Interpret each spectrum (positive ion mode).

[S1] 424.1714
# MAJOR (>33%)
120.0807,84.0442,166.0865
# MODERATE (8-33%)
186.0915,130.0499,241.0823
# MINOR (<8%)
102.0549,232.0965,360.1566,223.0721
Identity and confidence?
Likely formula C19H25N3O8 ([M+H]+, ion C19H26N3O8+). Class: Carboxylic acids and derivatives. Confidence 1.00. Observed at 184 s.
Peaks:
  84.0442 = C4H6NO+
  102.0549 = C4H8NO2+
  120.0807 = C8H10N+
  130.0499 = C5H8NO3+
  166.0865 = C9H12NO2+
  186.0915 = C12H12NO+
  223.0721 = C10H11N2O4+
  232.0965 = C13H14NO3+
  241.0823 = C10H13N2O5+
Structure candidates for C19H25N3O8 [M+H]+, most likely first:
  NC(CCC(=O)O)C(=O)NC(CCC(=O)NC(Cc1ccccc1)C(=O)O)C(=O)O (0.08)
  NC(CCC(=O)NC(Cc1ccccc1)C(=O)O)C(=O)NC(CCC(=O)O)C(=O)O (in silico) (0.03)
  none of these (0.89)

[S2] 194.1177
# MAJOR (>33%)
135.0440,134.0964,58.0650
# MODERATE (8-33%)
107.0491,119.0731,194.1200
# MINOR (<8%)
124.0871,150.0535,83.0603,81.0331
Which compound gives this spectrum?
The ion is C11H16NO2+. Confidence 0.99. Observed at 186 s.
Peaks:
  58.0650 = C3H8N+
  81.0331 = C5H5O+
  107.0491 = C7H7O+ (C4H9NO lost)
  134.0964 = C9H12N+ (C2H4O2 lost)
  135.0440 = C8H7O2+ (C3H9N lost)

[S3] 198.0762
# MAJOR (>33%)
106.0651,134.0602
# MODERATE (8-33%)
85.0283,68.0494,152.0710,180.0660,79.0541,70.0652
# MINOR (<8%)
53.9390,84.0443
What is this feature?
Likely formula C9H11NO4 ([M+H]+, ion C9H12NO4+). Confidence 0.92. Observed at 188 s.
Peaks:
  68.0494 = C4H6N+
  70.0652 = C4H8N+
  79.0541 = C6H7+
  84.0443 = C4H6NO+
  85.0283 = C4H5O2+
  106.0651 = C7H8N+ (C2H4O4 lost)
  134.0602 = C8H8NO+ (CH2O2 + H2O lost)
  152.0710 = C8H10NO2+ (CH2O2 lost)
  180.0660 = C9H10NO3+ (H2O lost)
Structure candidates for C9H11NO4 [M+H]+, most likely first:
  2-pyrrol-1-ylpentanedioic acid, O=C(O)CCC(C(=O)O)n1cccc1 (0.14)
  none of these (0.86)

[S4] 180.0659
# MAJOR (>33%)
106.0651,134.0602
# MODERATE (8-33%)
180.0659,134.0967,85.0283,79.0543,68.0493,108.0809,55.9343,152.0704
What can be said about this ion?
The ion is C9H10NO3+. Confidence 1.00. Observed at 188 s.
Peaks:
  68.0493 = C4H6N+
  79.0543 = C6H7+
  85.0283 = C4H5O2+ (C5H5NO lost)
  106.0651 = C7H8N+ (C2H2O3 lost)
  108.0809 = C7H10N+ (C2O3 lost)
  134.0602 = C8H8NO+ (CH2O2 lost)
  152.0704 = C8H10NO2+ (CO lost)
  180.0659 = C9H10NO3+ (precursor)
Structure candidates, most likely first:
  2-pyrrol-1-ylpentanedioic acid, O=C(O)CCC(C(=O)O)n1cccc1 as [M+H-H2O]+ (0.21)
  8-oxo-6,7-dihydro-5H-indolizine-5-carboxylic acid, O=C1CCC(C(=O)O)n2cccc21 as [M+H]+ (0.03)
  none of these (0.76)

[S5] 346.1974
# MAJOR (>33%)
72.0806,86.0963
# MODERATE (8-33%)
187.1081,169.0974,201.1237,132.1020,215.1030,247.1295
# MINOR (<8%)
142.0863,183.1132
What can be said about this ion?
Likely formula C15H27N3O6 ([M+H]+, ion C15H28N3O6+). Class: Polypeptides. Confidence 0.99. Observed at 191 s.
Peaks:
  72.0806 = C4H10N+
  86.0963 = C5H12N+
  132.1020 = C6H14NO2+
  142.0863 = C7H12NO2+
  169.0974 = C8H13N2O2+
  183.1132 = C9H15N2O2+
  187.1081 = C8H15N2O3+
  201.1237 = C9H17N2O3+
  215.1030 = C9H15N2O4+
  247.1295 = C10H19N2O5+ (C5H9NO lost)
Structure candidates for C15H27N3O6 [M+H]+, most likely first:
  Val-Asp-Ile, CCC(C)C(NC(=O)C(CC(=O)O)NC(=O)C(N)C(C)C)C(=O)O (0.09)
  Val-Asp-Leu, CC(C)CC(NC(=O)C(CC(=O)O)NC(=O)C(N)C(C)C)C(=O)O (0.07)
  none of these (0.84)

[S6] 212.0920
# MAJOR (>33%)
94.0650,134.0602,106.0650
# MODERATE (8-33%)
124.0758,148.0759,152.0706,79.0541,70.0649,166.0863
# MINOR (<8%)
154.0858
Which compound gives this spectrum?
Likely formula C10H13NO4 ([M+H]+, ion C10H14NO4+). Confidence 0.99. Observed at 192 s.
Peaks:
  70.0649 = C4H8N+
  79.0541 = C6H7+
  94.0650 = C6H8N+
  106.0650 = C7H8N+
  124.0758 = C7H10NO+ (C3H4O3 lost)
  134.0602 = C8H8NO+ (C2H6O3 lost)
  148.0759 = C9H10NO+ (CH2O2 + H2O lost)
  152.0706 = C8H10NO2+ (C2H4O2 lost)
  154.0858 = C8H12NO2+ (C2H2O2 lost)
  166.0863 = C9H12NO2+ (CH2O2 lost)
Structure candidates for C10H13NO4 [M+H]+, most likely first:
  Cc1c(CCC(=O)O)c[nH]c1C(=O)CO (in silico) (0.08)
  3-[4-(carboxymethyl)-5-methyl-1H-pyrrol-3-yl]propanoic acid, Cc1[nH]cc(CCC(=O)O)c1CC(=O)O (0.08)
  3-[4-(2-carboxyethyl)-1H-pyrrol-3-yl]propanoic acid, O=C(O)CCc1c[nH]cc1CCC(=O)O (0.07)
  3-[5-(2-carboxyethyl)-1H-pyrrol-2-yl]propanoic acid, O=C(O)CCc1ccc(CCC(=O)O)[nH]1 (0.05)
  none of these (0.72)

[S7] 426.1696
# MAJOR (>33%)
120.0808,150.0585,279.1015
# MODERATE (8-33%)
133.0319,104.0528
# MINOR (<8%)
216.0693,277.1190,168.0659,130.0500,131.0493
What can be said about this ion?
Likely formula C19H27N3O6S ([M+H]+, ion C19H28N3O6S+). Class: Carboxylic acids and derivatives. Confidence 1.00. Observed at 199 s.
Peaks:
  104.0528 = C4H10NS+
  120.0808 = C8H10N+
  130.0500 = C5H8NO3+
  131.0493 = C9H7O+
  133.0319 = C5H9O2S+
  150.0585 = C5H12NO2S+
  168.0659 = C8H10NO3+
  216.0693 = C9H14NO3S+
  277.1190 = C14H17N2O4+
Structure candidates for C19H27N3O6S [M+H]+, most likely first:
  CSCCC(NC(=O)CCC(NC(=O)C(N)Cc1ccccc1)C(=O)O)C(=O)O (in silico) (0.22)
  Phe-Glu-Met, CSCCC(NC(=O)C(CCC(=O)O)NC(=O)C(N)Cc1ccccc1)C(=O)O (0.04)
  none of these (0.74)

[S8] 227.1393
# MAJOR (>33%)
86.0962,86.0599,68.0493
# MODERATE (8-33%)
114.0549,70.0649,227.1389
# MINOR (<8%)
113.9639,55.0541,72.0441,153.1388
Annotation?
Formula C11H18N2O3, ion [M+H]+. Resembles cyclo(L-Leu-L-4-Hyp) (CC(C)CC1NC(=O)C2CC(O)CN2C1=O) but not peak for peak; possibly an isomer. Compound class: Carboxylic acids and derivatives. Observed at 201 s.
Peaks:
  68.0493 = C4H6N+
  70.0649 = C4H8N+
  72.0441 = C3H6NO+
  86.0599 = C4H8NO+
  86.0962 = C5H12N+
  114.0549 = C5H8NO2+
  153.1388 = C9H17N2+ (C2H2O3 lost)
  227.1389 = C11H19N2O3+ (precursor)

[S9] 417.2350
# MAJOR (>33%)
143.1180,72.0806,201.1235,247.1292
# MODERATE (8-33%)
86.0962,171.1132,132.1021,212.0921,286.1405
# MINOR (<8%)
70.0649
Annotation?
Likely formula C18H32N4O7 ([M+H]+, ion C18H33N4O7+). Class: Polypeptides. Confidence 0.96. Observed at 202 s.
Peaks:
  70.0649 = C4H8N+
  72.0806 = C4H10N+
  86.0962 = C5H12N+
  132.1021 = C6H14NO2+
  143.1180 = C7H15N2O+
  171.1132 = C8H15N2O2+
  201.1235 = C9H17N2O3+
  212.0921 = C10H14NO4+
  247.1292 = C10H19N2O5+

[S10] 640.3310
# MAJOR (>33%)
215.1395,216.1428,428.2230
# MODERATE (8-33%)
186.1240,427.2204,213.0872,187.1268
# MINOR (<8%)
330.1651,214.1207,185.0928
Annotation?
Likely formula C28H45N7O10 ([M+H]+, ion C28H46N7O10+). Class: Peptidomimetics. Confidence 0.90. Observed at 203 s.
Peaks:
  185.0928 = C8H13N2O3+
  186.1240 = C8H16N3O2+
  215.1395 = C10H19N2O3+
  330.1651 = C14H24N3O6+
  428.2230 = C16H34N3O10+
Structure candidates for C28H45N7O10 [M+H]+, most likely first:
  CC(C)C(NC(=O)C1CCCN1C(=O)C(CC(=O)O)NC(=O)C1CCCN1C(=O)C(NC(=O)C(N)CC(N)=O)C(C)C)C(=O)O (in silico) (0.14)
  none of these (0.86)

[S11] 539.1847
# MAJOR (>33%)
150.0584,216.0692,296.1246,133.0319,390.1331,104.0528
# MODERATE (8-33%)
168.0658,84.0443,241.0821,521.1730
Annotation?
Likely formula C20H34N4O9S2 ([M+H]+, ion C20H35N4O9S2+). Class: Carboxylic acids and derivatives. Confidence 0.98. Observed at 204 s.
Peaks:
  84.0443 = C4H6NO+
  104.0528 = C4H10NS+
  133.0319 = C5H9O2S+
  150.0584 = C5H12NO2S+
  168.0658 = C8H10NO3+
  216.0692 = C9H14NO3S+
  390.1331 = C15H24N3O7S+
  521.1730 = C20H33N4O8S2+ (H2O lost)
Structure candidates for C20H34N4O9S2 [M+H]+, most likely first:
  CSCCC(NC(=O)CCC(N)C(=O)NC(CCC(=O)NC(CCSC)C(=O)O)C(=O)O)C(=O)O (in silico) (0.20)
  none of these (0.80)

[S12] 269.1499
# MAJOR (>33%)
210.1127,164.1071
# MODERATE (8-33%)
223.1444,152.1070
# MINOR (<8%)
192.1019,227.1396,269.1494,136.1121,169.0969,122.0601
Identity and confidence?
Likely formula C13H20N2O4 ([M+H]+, ion C13H21N2O4+). Class: Carboxylic acids and derivatives. Confidence 0.81. Observed at 205 s.
Peaks:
  122.0601 = C7H8NO+
  136.1121 = C9H14N+
  152.1070 = C9H14NO+
  164.1071 = C10H14NO+
  169.0969 = C8H13N2O2+
  192.1019 = C11H14NO2+ (C2H7NO2 lost)
  210.1127 = C11H16NO3+ (C2H5NO lost)
  223.1444 = C12H19N2O2+ (CH2O2 lost)
  227.1396 = C11H19N2O3+ (C2H2O lost)
  269.1494 = C13H21N2O4+ (precursor)
Structure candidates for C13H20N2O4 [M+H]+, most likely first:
  CC(=O)NC(CCCCNCc1ccco1)C(=O)O (0.14)
  Cladospamide A, CC(=O)NC1CCCNC(=O)C=C(C)CCOC1=O (0.03)
  none of these (0.83)

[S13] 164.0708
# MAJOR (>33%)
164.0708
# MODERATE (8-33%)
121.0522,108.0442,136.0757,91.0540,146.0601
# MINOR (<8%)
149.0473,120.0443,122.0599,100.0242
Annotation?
The ion is C9H10NO2+. Confidence 1.00. Observed at 207 s.
Peaks:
  91.0540 = C7H7+ (C2H3NO2 lost)
  108.0442 = C6H6NO+ (C3H4O lost)
  120.0443 = C7H6NO+ (C2H4O lost)
  121.0522 = C7H7NO+•
  122.0599 = C7H8NO+ (C2H2O lost)
  136.0757 = C8H10NO+ (CO lost)
  146.0601 = C9H8NO+ (H2O lost)
  149.0473 = C8H7NO2+•
  164.0708 = C9H10NO2+ (precursor)

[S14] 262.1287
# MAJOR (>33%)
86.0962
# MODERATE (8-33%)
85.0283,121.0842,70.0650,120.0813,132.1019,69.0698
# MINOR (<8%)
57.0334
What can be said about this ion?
Likely formula C11H19NO6 ([M+H]+, ion C11H20NO6+). Class: Carboxylic acids and derivatives. Confidence 0.98. Observed at 209 s.
Peaks:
  57.0334 = C3H5O+
  69.0698 = C5H9+
  70.0650 = C4H8N+
  85.0283 = C4H5O2+
  86.0962 = C5H12N+
  120.0813 = C8H10N+
  132.1019 = C6H14NO2+
Structure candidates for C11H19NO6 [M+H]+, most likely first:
  CC(C)CC(NC(=O)CCC(O)C(=O)O)C(=O)O (in silico) (0.15)
  none of these (0.85)

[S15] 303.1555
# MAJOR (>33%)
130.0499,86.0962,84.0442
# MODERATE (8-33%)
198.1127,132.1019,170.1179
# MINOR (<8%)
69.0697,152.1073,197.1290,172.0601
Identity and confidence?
Likely formula C13H22N2O6 ([M+H]+, ion C13H23N2O6+). Class: Carboxylic acids and derivatives. Confidence 1.00. Observed at 211 s.
Peaks:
  69.0697 = C5H9+
  84.0442 = C4H6NO+
  86.0962 = C5H12N+
  130.0499 = C5H8NO3+
  132.1019 = C6H14NO2+
  152.1073 = C9H14NO+
  170.1179 = C9H16NO2+
  198.1127 = C10H16NO3+
Structure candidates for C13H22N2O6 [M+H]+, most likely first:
  CC(=O)NC(CCC(=O)NC(CC(C)C)C(=O)O)C(=O)O (in silico) (0.19)
  none of these (0.81)

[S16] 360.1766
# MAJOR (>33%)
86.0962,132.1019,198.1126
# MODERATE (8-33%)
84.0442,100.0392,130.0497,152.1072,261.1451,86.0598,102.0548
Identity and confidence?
Likely formula C15H25N3O7 ([M+H]+, ion C15H26N3O7+). Class: Carboxylic acids and derivatives. Confidence 0.97. Observed at 212 s.
Peaks:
  84.0442 = C4H6NO+
  86.0598 = C4H8NO+
  86.0962 = C5H12N+
  100.0392 = C4H6NO2+
  102.0548 = C4H8NO2+
  130.0497 = C5H8NO3+
  132.1019 = C6H14NO2+
  152.1072 = C9H14NO+
  198.1126 = C10H16NO3+
  261.1451 = C11H21N2O5+ (C4H5NO2 lost)
Structure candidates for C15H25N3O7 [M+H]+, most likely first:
  CC(=O)NCC(=O)NC(CCC(=O)NC(CC(C)C)C(=O)O)C(=O)O (in silico) (0.12)
  none of these (0.88)

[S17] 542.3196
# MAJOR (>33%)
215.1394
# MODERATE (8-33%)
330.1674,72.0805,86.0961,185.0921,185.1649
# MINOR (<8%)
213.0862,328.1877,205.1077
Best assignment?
Likely formula C25H43N5O8 ([M+H]+, ion C25H44N5O8+). Class: Polypeptides. Confidence 0.99. Observed at 218 s.
Peaks:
  72.0805 = C4H10N+
  86.0961 = C5H12N+
  185.0921 = C8H13N2O3+
  185.1649 = C10H21N2O+
  213.0862 = C9H13N2O4+
  215.1394 = C10H19N2O3+
  330.1674 = C16H26O7+•
Structure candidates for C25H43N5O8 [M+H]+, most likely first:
  CCC(C)C(NC(=O)C(N)C(C)C)C(=O)NC(CC(=O)O)C(=O)N1CCCC1C(=O)NC(C(=O)O)C(C)C (in silico) (0.06)
  CC(C)CC(NC(=O)C(N)C(C)C)C(=O)NC(CC(=O)O)C(=O)N1CCCC1C(=O)NC(C(=O)O)C(C)C (in silico) (0.04)
  none of these (0.90)

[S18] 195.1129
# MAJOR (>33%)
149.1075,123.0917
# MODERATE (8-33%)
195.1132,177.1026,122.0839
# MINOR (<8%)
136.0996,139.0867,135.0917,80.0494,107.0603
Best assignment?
Likely formula C10H14N2O2 ([M+H]+, ion C10H15N2O2+). Class: Diazines. Confidence 0.95. Observed at 219 s.
Peaks:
  123.0917 = C7H11N2+ (C3H4O2 lost)
  135.0917 = C8H11N2+ (C2H4O2 lost)
  139.0867 = C7H11N2O+ (C3H4O lost)
  149.1075 = C9H13N2+ (CH2O2 lost)
  177.1026 = C10H13N2O+ (H2O lost)
  195.1132 = C10H15N2O2+ (precursor)
Structure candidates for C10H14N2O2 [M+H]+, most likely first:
  4-(5,6-dimethylpyrazin-2-yl)butanoic acid, Cc1ncc(CCCC(=O)O)nc1C (0.10)
  Cc1cnc(C)c(CCCC(=O)O)n1 (in silico) (0.07)
  Cc1cnc(CCCC(=O)O)c(C)n1 (in silico) (0.04)
  none of these (0.79)

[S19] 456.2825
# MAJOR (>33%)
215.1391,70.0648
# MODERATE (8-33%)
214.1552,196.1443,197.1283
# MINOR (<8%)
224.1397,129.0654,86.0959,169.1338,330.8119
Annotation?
The ion is C21H38N5O6+. Confidence 1.00. Observed at 220 s.
Peaks:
  70.0648 = C4H8N+
  129.0654 = C5H9N2O2+
  196.1443 = C10H18N3O+
  197.1283 = C10H17N2O2+
  214.1552 = C10H20N3O2+
  215.1391 = C10H19N2O3+
  224.1397 = C11H18N3O2+

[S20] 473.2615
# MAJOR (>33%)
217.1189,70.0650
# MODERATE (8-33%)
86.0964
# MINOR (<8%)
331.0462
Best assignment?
Likely formula C21H36N4O8 ([M+H]+, ion C21H37N4O8+). Class: Polypeptides. Confidence 0.99. Observed at 220 s.
Peaks:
  70.0650 = C4H8N+
  86.0964 = C5H12N+
  217.1189 = C9H17N2O4+

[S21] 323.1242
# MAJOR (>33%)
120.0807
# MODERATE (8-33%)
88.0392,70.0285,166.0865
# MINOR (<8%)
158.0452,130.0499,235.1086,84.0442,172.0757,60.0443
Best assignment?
Likely formula C15H18N2O6 ([M+H]+, ion C15H19N2O6+). Class: Carboxylic acids and derivatives. Confidence 0.99. Observed at 227 s.
Peaks:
  70.0285 = C3H4NO+
  88.0392 = C3H6NO2+
  120.0807 = C8H10N+
  130.0499 = C5H8NO3+
  158.0452 = C6H8NO4+
  166.0865 = C9H12NO2+
Structure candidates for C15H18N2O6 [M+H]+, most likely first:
  CC(=O)NC(CC(=O)O)C(=O)NC(Cc1ccccc1)C(=O)O (in silico) (0.21)
  none of these (0.79)

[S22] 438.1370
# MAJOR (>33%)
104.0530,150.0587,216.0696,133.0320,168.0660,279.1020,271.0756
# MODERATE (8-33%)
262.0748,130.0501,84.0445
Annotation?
Likely formula C16H27N3O7S2 ([M+H]+, ion C16H28N3O7S2+). Class: Carboxylic acids and derivatives. Confidence 0.97. Observed at 228 s.
Peaks:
  84.0445 = C4H6NO+
  104.0530 = C4H10NS+
  130.0501 = C5H8NO3+
  133.0320 = C5H9O2S+
  150.0587 = C5H12NO2S+
  168.0660 = C8H10NO3+
  216.0696 = C9H14NO3S+
  262.0748 = C10H16NO5S+
Structure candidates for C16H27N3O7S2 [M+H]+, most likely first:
  CSCCC(NC(=O)CCC(NC(=O)C(CCSC)NC=O)C(=O)O)C(=O)O (in silico) (0.18)
  none of these (0.82)

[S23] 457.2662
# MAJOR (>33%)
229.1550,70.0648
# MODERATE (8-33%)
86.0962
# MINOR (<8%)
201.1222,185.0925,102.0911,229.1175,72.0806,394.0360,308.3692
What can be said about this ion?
The ion is C21H37N4O7+. Class: Polypeptides. Confidence 1.00. Observed at 232 s.
Peaks:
  70.0648 = C4H8N+
  86.0962 = C5H12N+
  102.0911 = C5H12NO+
  185.0925 = C8H13N2O3+
  201.1222 = C9H17N2O3+
  229.1550 = C11H21N2O3+

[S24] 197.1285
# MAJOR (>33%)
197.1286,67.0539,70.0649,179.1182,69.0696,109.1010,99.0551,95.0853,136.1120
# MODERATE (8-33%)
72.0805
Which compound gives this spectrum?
The ion is C10H17N2O2+. Confidence 1.00. Observed at 235 s.
Peaks:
  67.0539 = C5H7+
  69.0696 = C5H9+
  70.0649 = C4H8N+
  72.0805 = C4H10N+
  95.0853 = C7H11+
  99.0551 = C4H7N2O+ (C6H10O lost)
  109.1010 = C8H13+ (C2H4N2O2 lost)
  136.1120 = C9H14N+ (CH3NO2 lost)
  179.1182 = C10H15N2O+ (H2O lost)
  197.1286 = C10H17N2O2+ (precursor)

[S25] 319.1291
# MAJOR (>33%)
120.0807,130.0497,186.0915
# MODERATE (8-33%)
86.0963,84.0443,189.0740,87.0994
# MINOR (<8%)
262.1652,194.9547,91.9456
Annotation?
The ion is C16H19N2O5+. Class: Carboxylic acids and derivatives. Confidence 0.93. Observed at 235 s.
Peaks:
  84.0443 = C4H6NO+
  86.0963 = C5H12N+
  120.0807 = C8H10N+
  130.0497 = C5H8NO3+
  186.0915 = C12H12NO+
Structure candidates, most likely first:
  CC(=O)NC(CCC(=O)NC(Cc1ccccc1)C(=O)O)C(=O)O as [M+H-H2O]+ (in silico) (0.13)
  CC(=O)NC(Cc1ccccc1)C(=O)NC(CCC(=O)O)C(=O)O as [M+H-H2O]+ (0.07)
  CC(=O)NC(Cc1ccccc1)C(=O)N1C(=O)CCC1C(=O)O as [M+H]+ (in silico) (0.04)
  none of these (0.76)

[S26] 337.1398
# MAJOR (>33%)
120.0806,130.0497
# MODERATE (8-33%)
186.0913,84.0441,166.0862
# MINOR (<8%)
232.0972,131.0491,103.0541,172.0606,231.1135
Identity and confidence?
Likely formula C16H20N2O6 ([M+H]+, ion C16H21N2O6+). Class: Carboxylic acids and derivatives. Confidence 1.00. Observed at 236 s.
Peaks:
  84.0441 = C4H6NO+
  120.0806 = C8H10N+
  130.0497 = C5H8NO3+
  166.0862 = C9H12NO2+
  186.0913 = C12H12NO+
  232.0972 = C13H14NO3+
Structure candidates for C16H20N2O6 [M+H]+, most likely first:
  CC(=O)NC(CCC(=O)NC(Cc1ccccc1)C(=O)O)C(=O)O (in silico) (0.19)
  none of these (0.81)

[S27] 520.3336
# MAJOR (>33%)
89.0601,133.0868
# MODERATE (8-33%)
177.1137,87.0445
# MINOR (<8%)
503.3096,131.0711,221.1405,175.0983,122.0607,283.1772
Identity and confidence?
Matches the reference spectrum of undecaethylene glycol. Formula C22H46O12, ion [M+NH4]+, structure OCCOCCOCCOCCOCCOCCOCCOCCOCCOCCOCCO. (Organooxygen compounds). Observed at 236 s.
Peaks:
  87.0445 = C4H7O2+
  89.0601 = C4H9O2+ from *CCOCCO
  131.0711 = C6H11O3+
  133.0868 = C6H13O3+ from *CCOCCOCCO
  177.1137 = C11H15NO+•

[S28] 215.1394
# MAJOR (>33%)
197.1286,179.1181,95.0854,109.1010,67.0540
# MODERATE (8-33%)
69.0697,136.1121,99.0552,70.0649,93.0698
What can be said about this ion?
The ion is C10H19N2O3+. Confidence 1.00. Observed at 237 s.
Peaks:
  67.0540 = C5H7+
  69.0697 = C5H9+
  70.0649 = C4H8N+
  93.0698 = C7H9+
  95.0854 = C7H11+
  99.0552 = C4H7N2O+
  109.1010 = C8H13+
  136.1121 = C9H14N+ (CH5NO3 lost)
  179.1181 = C10H15N2O+ (2 H2O lost)
  197.1286 = C10H17N2O2+ (H2O lost)

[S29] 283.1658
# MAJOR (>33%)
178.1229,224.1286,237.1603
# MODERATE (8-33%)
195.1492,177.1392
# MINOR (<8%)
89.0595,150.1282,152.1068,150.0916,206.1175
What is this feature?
Likely formula C14H22N2O4 ([M+H]+, ion C14H23N2O4+). Class: Carboxylic acids and derivatives. Confidence 0.87. Observed at 242 s.
Peaks:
  150.1282 = C10H16N+
  177.1392 = C11H17N2+
  178.1229 = C11H16NO+
  195.1492 = C11H19N2O+ (C3H4O3 lost)
  224.1286 = C12H18NO3+ (C2H5NO lost)
  237.1603 = C13H21N2O2+ (CH2O2 lost)

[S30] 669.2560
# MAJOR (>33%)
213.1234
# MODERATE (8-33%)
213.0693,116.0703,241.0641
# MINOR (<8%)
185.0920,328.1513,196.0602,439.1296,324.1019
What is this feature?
The ion is C28H41N6O11S+. Confidence 0.94. Observed at 243 s.
Peaks:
  116.0703 = C5H10NO2+
  213.1234 = C10H17N2O3+

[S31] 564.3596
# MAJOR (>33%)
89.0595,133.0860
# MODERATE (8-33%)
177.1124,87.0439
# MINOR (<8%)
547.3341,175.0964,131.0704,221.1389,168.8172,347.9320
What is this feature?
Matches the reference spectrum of dodecaethylene glycol. Formula C24H50O13, ion [M+NH4]+, structure OCCOCCOCCOCCOCCOCCOCCOCCOCCOCCOCCOCCO. Class: Organic oxygen compounds / Organooxygen compounds. Observed at 248 s.
Peaks:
  87.0439 = C4H7O2+
  89.0595 = C4H9O2+ from *CCOCCO
  131.0704 = C6H11O3+
  133.0860 = C6H13O3+ from *CCOCCOCCO
  175.0964 = C8H15O4+
  177.1124 = C8H17O4+ from *CCOCCOCCOCCO
  221.1389 = C10H21O5+ from *CCOCCOCCOCCOCCO
  547.3341 = C24H51O13+ (NH3 lost)

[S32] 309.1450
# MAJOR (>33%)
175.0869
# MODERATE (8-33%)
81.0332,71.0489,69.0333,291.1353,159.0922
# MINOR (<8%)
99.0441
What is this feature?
Likely formula C15H20N2O5 ([M+H]+, ion C15H21N2O5+). Class: Diazanaphthalenes. Confidence 0.96. Observed at 252 s.
Peaks:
  69.0333 = C4H5O+
  71.0489 = C4H7O+
  81.0332 = C5H5O+
  99.0441 = C5H7O2+
  159.0922 = C10H11N2+
  175.0869 = C10H11N2O+
Structure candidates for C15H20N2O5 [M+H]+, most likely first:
  Cc1cc2ncc(=O)n(CC(O)C(O)C(O)CO)c2cc1C (0.44)
  none of these (0.56)

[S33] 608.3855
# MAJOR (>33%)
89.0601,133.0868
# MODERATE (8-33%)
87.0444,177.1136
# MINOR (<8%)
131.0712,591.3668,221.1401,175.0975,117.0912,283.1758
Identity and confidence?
HO-PEG13-OH, OCCOCCOCCOCCOCCOCCOCCOCCOCCOCCOCCOCCOCCO; C26H54O14, [M+NH4]+. No standard was run. Class: Organooxygen compounds. Confidence 0.97. Observed at 257 s.
Peaks:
  87.0444 = C4H7O2+
  89.0601 = C4H9O2+ from *CCOCCO
  133.0868 = C6H13O3+ from *CCOCCOCCO
Structure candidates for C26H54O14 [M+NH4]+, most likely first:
  HO-PEG13-OH, OCCOCCOCCOCCOCCOCCOCCOCCOCCOCCOCCOCCOCCO (0.97)
  none of these (0.03)

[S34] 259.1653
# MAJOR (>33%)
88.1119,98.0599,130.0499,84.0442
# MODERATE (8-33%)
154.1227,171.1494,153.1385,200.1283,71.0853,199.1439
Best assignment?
Likely formula C12H22N2O4 ([M+H]+, ion C12H23N2O4+). Class: Carboxylic acids and derivatives. Confidence 0.99. Observed at 263 s.
Peaks:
  71.0853 = C5H11+
  84.0442 = C4H6NO+
  88.1119 = C5H14N+
  98.0599 = C5H8NO+
  130.0499 = C5H8NO3+
  153.1385 = C9H17N2+
  154.1227 = C9H16NO+
  171.1494 = C9H19N2O+ (C3H4O3 lost)
  199.1439 = C10H19N2O2+ (C2H4O2 lost)
  200.1283 = C10H18NO3+ (C2H5NO lost)
Structure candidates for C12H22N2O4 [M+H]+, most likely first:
  CCCCCNC(=O)CCC(NC(C)=O)C(=O)O (in silico) (0.09)
  CC(=O)NC(CCC(=O)NCCC(C)C)C(=O)O (in silico) (0.04)
  none of these (0.87)

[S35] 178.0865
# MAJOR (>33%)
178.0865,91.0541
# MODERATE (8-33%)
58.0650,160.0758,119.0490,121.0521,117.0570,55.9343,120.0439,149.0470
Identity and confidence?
The ion is C10H12NO2+. Confidence 0.99. Observed at 266 s.
Peaks:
  58.0650 = C3H8N+
  91.0541 = C7H7+ (C3H5NO2 lost)
  117.0570 = C8H7N+•
  119.0490 = C8H7O+ (C2H5NO lost)
  120.0439 = C7H6NO+ (C3H6O lost)
  121.0521 = C7H7NO+•
  149.0470 = C8H7NO2+•
  160.0758 = C10H10NO+ (H2O lost)
  178.0865 = C10H12NO2+ (precursor)

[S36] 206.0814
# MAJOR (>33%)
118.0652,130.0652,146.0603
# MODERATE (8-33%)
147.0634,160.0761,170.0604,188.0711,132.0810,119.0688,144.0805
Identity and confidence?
C11H11NO3, seen as [M+H]+. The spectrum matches Indolelactic acid, O=C(O)C(O)Cc1c[nH]c2ccccc12 (MSI level 2). Belongs to Organoheterocyclic compounds > Indoles and derivatives. Observed at 271 s.
Peaks:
  118.0652 = C8H8N+ from *c1c[nH]c2ccccc12
  130.0652 = C9H8N+ indolylmethyl (quinolinium)
  132.0810 = C9H10N+ from *Cc1c[nH]c2ccccc12
  144.0805 = C10H10N+ (CH2O3 lost)
  146.0603 = C9H8NO+ (C2H4O2 lost)
  160.0761 = C10H10NO+ (CH2O2 lost)
  170.0604 = C11H8NO+ (2 H2O lost)
  188.0711 = C11H10NO2+ (H2O lost)

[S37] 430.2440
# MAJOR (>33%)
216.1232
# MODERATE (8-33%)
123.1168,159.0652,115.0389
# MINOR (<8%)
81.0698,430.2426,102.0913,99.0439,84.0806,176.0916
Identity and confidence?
The ion is C21H36NO8+. Class: Carboxylic acids and derivatives. Confidence 0.99. Observed at 272 s.
Peaks:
  81.0698 = C6H9+
  84.0806 = C5H10N+
  99.0439 = C5H7O2+
  102.0913 = C5H12NO+
  115.0389 = C5H7O3+
  123.1168 = C9H15+
  159.0652 = C7H11O4+
  176.0916 = C7H14NO4+
  216.1232 = C10H18NO4+
  430.2426 = C21H36NO8+ (precursor)

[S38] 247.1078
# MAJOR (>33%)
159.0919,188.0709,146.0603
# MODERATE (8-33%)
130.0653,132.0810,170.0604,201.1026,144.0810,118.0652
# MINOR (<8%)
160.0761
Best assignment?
Level 2: N-Acetyltryptophan | C13H14N2O3 | [M+H]+ | CC(=O)NC(Cc1c[nH]c2ccccc12)C(=O)O. Class: Carboxylic acids and derivatives. Observed at 272 s.
Peaks:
  118.0652 = C8H8N+ from *c1c[nH]c2ccccc12
  130.0653 = C9H8N+ indolylmethyl (quinolinium)
  132.0810 = C9H10N+ from *Cc1c[nH]c2ccccc12
  144.0810 = C10H10N+
  146.0603 = C9H8NO+
  159.0919 = C10H11N2+ tryptophan immonium
  160.0761 = C10H10NO+ (C3H5NO2 lost)
  170.0604 = C11H8NO+ (C2H7NO2 lost)
  188.0709 = C11H10NO2+ from *C(Cc1c[nH]c2ccccc12)C(=O)O
  201.1026 = C12H13N2O+ (CH2O2 lost)

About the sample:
Sample origin: Amycolatopsis japonicum
Instrument: Orbitrap ID-X
Study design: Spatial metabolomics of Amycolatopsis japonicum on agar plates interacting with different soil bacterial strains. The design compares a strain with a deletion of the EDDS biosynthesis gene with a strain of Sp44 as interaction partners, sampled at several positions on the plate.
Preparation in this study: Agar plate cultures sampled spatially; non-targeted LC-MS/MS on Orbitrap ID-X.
Setting: agar plate
Genotype: EDDS gene deletion mutant
Dataset: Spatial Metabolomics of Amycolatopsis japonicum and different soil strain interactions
